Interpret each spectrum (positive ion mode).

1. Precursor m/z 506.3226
strong (>30%): 365.305 [C23H41O3+]
medium (5-30%): 95.085 [C7H11+] 95.099 109.100 [C8H13+] 122.030 124.997 129.108 134.105 149.131 184.070 291.275 292.274 363.282 366.312 [C19H45NO3P+] 444.257 445.265 446.273 460.255 461.253
weak (<5%): 79.055 97.100 [C7H13+] 104.108 115.079 161.133 [C12H17+] 177.082 177.125 189.164 195.100 207.176 244.010 295.073 319.037 335.309 340.291 429.317 464.351
Assignment: Ion formula C25H49NO7P+; adduct and structure open. Class: Glycerophospholipids. Estimated probability 0.94. RT 419 s.

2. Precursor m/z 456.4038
strong (>30%): 85.029 [C4H5O2+] 456.406 [C27H54NO4+ precursor]
medium (5-30%): 95.087 101.044 104.047 110.105 124.117 132.107 137.093 144.104 147.100 188.031 233.051 238.160 296.294 [C19H38NO+] 308.165 325.161 397.323
weak (<5%): 123.076 213.111 [C11H17O4+]
Assignment: Ion formula C27H54NO4+; adduct and structure open. Estimated probability 0.95. RT 567 s.

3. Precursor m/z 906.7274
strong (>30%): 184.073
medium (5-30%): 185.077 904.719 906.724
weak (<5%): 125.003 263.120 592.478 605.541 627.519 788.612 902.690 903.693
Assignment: C54H101NO7P+; most likely C54H100NO7P as [M+H]+. No structure assigned. Class: Glycerophospholipids. Estimated probability 0.90. RT 570 s.

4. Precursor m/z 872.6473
strong (>30%): 184.073 872.648 [C50H92NNaO7P+ precursor]
medium (5-30%): 146.981 [C2H5NaO4P+] 264.264 [C16H35NNa+] 281.064 534.528 669.645 690.582 691.594 804.553 811.557 813.571 815.606 817.610 [C49H86O7P+] 870.633
weak (<5%): 81.071 123.041 135.079 205.196 223.168 267.128 325.136 331.230 348.381 385.177 478.388 [C29H52NO4+] 546.409 667.596 692.609 805.564 810.597 811.620 814.576 816.614 818.606 858.684
Assignment: Ion formula C50H92NNaO7P+; adduct and structure open. This ion alone may not settle the call. Estimated probability 0.96. RT 706 s.

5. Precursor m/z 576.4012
strong (>30%): 104.107 [C5H14NO+] 184.072
medium (5-30%): 86.097 93.071 105.109 125.000 [C2H6O4P+] 125.063 147.116 [C11H15+] 163.014 [C5H8O4P+] 173.019 184.142 185.073 226.115 246.189 258.122 264.265 297.182 [C13H30O5P+] 340.336 362.236 487.247 501.325 558.388 559.409
weak (<5%): 151.109 153.122 231.169 249.826 259.117 275.090 299.240 347.689 477.243 478.337 499.326 505.254 521.307
Assignment: Lipid: LPC 22:2 (C30H58NO7P, [M+H]+). RT 466 s.

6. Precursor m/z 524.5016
strong (>30%): 250.251 [C17H32N+] 251.254 264.267 [C18H34N+]
medium (5-30%): 121.069 123.041 137.057 139.073 165.059 180.106 238.252 [C16H32N+] 249.103 250.204 264.158 265.269 266.275 268.262 [C17H34NO+] 269.268 282.279 [C18H36NO+] 321.198 337.201 421.227 522.597
weak (<5%): 120.967 121.053 127.076 151.150 170.057 177.160 233.121 236.250 255.124 325.183 345.196 379.168 379.193 489.435
Assignment: ceramide; Cer 33:1;O2; C33H65NO3; [M+H]+. RT 721 s.

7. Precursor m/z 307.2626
strong (>30%): 95.084 [C7H11+] 109.101 [C8H13+]
medium (5-30%): 79.053 81.070 [C6H9+] 93.071 96.090 97.098 105.069 [C8H9+] 106.070 107.082 115.051 119.087 119.107 [C6H15O2+] 123.116 [C9H15+] 128.062 133.096 135.081 [C9H11O+] 135.115 141.125 143.084 146.096 149.134 153.069 159.118 173.155 174.134 187.146 223.167
Assignment: Ion formula C20H35O2+; adduct and structure open. Estimated probability 1.00. RT 528 s.
Structure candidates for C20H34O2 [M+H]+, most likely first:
0.11 mestanolone m, CC12CCC(O)CC1CCC1C2CCC2(C)C1CCC2(C)O
0.89 none of these

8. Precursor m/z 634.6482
strong (>30%): 268.299 [C18H38N+] 269.303 616.639 [C42H82NO+]
medium (5-30%): 79.059 97.103 107.027 141.100 165.048 182.082 189.139 195.103 196.103 239.151 246.241 251.249 255.122 266.282 286.309 [C18H40NO+] 321.164 321.253 337.273 341.167 349.331 353.146 359.274 366.367 377.168 377.272 405.334 543.470 557.560 573.536 579.309 617.639 618.650 634.641 [C42H84NO2+ precursor]
Assignment: Ion formula C42H84NO2+; adduct and structure open. Estimated probability 0.98. RT 775 s.
Structure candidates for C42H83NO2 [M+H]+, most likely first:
0.10 N-[(2S,3R)-3-hydroxyoctadecan-2-yl]tetracos-15-enamide, CCCCCCCCC=CCCCCCCCCCCCCCC(=O)NC(C)C(O)CCCCCCCCCCCCCCC
0.05 N-[(E,2S,3R)-3-hydroxyoctadec-4-en-2-yl]tetracosanamide, CCCCCCCCCCCCCC=CC(O)C(C)NC(=O)CCCCCCCCCCCCCCCCCCCCCCC
0.85 none of these

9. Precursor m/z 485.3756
strong (>30%): 268.300 [C18H38N+] 326.287 [C20H40NS+]
medium (5-30%): 116.052 [C5H10NS+] 140.107 [C8H14NO+] 172.078 [C8H14NOS+] 269.302 280.302 283.248 292.302 309.260 [C20H37S+] 327.292 328.286 382.368 [C24H48NO2+] 439.372 [C26H51N2OS+] 468.350 [C27H50NO3S+] 485.381 [C27H53N2O3S+ precursor]
weak (<5%): 87.025 95.060 95.092 99.027 109.101 118.046 125.102 137.060 137.126 140.076 141.103 146.103 175.118 201.088 300.283 322.345 [C22H44N+] 326.388 329.287 336.373 375.207
Assignment: C27H53N2O3S+; most likely C27H52N2O3S as [M+H]+. No structure assigned. Estimated probability 0.92. RT 606 s.

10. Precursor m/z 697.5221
strong (>30%): 514.456 [C32H61NNaO2+] 638.449 [C34H66NNaO6P+] 697.520 [C37H75N2NaO6P+ precursor]
medium (5-30%): 146.979 184.072 337.272 364.258 515.459 516.457 639.450 640.448
weak (<5%): 86.096 151.150 164.997 185.076 279.271 311.251 335.262 474.468 492.468 493.475
Assignment: C37H75N2NaO6P+; most likely C37H75N2O6P as [M+Na]+. No structure assigned. Estimated probability 0.96. RT 792 s.

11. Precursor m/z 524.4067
strong (>30%): 104.107 [C5H14NO+] 184.073
medium (5-30%): 86.098 87.042 99.045 105.107 111.116 [C8H15+] 123.041 123.082 125.000 [C2H6O4P+] 127.092 151.106 155.009 [C3H8O5P+] 175.087 177.112 181.020 181.081 181.122 [C11H17O2+] 186.072 191.080 216.142 224.106 224.144 235.131 238.122 253.089 341.295 355.303 357.227 361.277 381.148 424.407 447.347 522.364 524.409 [C27H59NO6P+ precursor]
Assignment: C27H59NO6P+; most likely C27H58NO6P as [M+H]+. No structure assigned. Estimated probability 0.97. RT 482 s.
Structure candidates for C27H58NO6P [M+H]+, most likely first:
0.46 Edelfosine, CCCCCCCCCCCCCCCCCCOCC(COP(=O)([O-])OCC[N+](C)(C)C)OC
0.54 none of these

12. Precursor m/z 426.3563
strong (>30%): 85.029 [C4H5O2+] 426.356 [C25H48NO4+ precursor]
medium (5-30%): 84.082 86.031 121.101 [C9H13+] 144.100 195.171 265.251 [C18H33O+] 367.283 [C22H39O4+]
weak (<5%): 77.038 81.071 93.071 102.091 122.103 123.117 137.135 139.148 157.048 163.146 167.146 191.180 227.113 240.119 246.109 248.247 249.244 269.170 297.209 297.296 345.192 372.275 383.089
Assignment: acylcarnitine; CAR 18:1; C25H47NO4; [M+H]+. RT 464 s.

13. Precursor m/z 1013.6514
strong (>30%): 518.320 [C24H50NNaO7P+] 519.323 1013.648 [C48H100N2NaO14P2+ precursor]
medium (5-30%): 104.107 [C5H14NO+] 459.243 496.342 510.357 520.327
weak (<5%): 339.284 460.246 497.342 511.359 1010.638 1011.133 1011.633
Assignment: Ion formula C48H100N2NaO14P2+; adduct and structure open. Estimated probability 0.99. RT 407 s.

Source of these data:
Organism or sample type: Homo sapiens
Acquired on: maXis
Study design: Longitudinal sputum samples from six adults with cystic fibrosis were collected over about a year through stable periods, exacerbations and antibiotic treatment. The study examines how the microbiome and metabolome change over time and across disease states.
Material: sputum
Method: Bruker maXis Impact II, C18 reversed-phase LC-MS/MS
Extract: ethyl acetate and methanol
Clinical group: cystic fibrosis
Project: Longitudinal CF Sputum Samples
MassIVE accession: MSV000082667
